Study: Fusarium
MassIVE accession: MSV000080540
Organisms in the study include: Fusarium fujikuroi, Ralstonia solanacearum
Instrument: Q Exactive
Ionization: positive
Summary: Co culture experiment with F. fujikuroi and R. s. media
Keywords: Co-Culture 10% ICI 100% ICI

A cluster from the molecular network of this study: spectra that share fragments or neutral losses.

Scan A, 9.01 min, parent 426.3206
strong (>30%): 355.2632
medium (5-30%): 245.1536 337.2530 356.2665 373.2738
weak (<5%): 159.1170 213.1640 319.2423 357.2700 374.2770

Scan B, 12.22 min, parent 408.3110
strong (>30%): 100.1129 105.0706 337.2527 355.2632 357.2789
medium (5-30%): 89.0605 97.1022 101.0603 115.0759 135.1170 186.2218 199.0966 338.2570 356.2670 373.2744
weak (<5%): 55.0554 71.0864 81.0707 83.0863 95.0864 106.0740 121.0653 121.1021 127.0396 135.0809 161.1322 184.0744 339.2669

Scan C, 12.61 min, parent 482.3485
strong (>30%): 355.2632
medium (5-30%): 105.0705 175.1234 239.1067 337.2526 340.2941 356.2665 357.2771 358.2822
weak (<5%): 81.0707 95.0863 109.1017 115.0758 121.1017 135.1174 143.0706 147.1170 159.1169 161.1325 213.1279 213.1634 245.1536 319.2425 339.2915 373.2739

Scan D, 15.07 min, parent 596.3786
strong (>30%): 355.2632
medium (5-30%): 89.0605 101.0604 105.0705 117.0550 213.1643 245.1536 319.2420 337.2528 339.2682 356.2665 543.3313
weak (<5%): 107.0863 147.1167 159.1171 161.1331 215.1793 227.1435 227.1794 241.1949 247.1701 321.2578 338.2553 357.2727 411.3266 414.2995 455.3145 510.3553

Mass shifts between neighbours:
A to C: +56.0280, +C3H4O
A to D: +170.0580, +C8H10O4
B to C: +74.0376, +C3H6O2

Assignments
A: Main product ions: 355.2632 C24H35O2+, 337.2530 C24H33O+, 213.1640 C16H21+. Neutral formula C24H40O5 ([M+NH4]+); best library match cholic acid, SMILES CC(CCC(=O)O)C1CCC2C3C(O)CC4CC(O)CCC4(C)C3CC(O)C12C. (Lipids and lipid-like molecules > Steroids and steroid derivatives)
C: Fragment formulas: 355.2632 C24H35O2+, 339.2915 C21H39O3+, 337.2526 C24H33O+, 245.1536 C16H21O2+, 239.1067 C16H15O2+, 105.0705 C8H9+. Ion C27H48NO6+, likely [M+NH4]+ of C27H44O6; structure open. Likely class: Steroids and steroid derivatives.
D: Formula C32H50O9 ([M+NH4]+), rings plus double bonds: 8. No structure assigned.
B: The ion is C24H42NO4+.
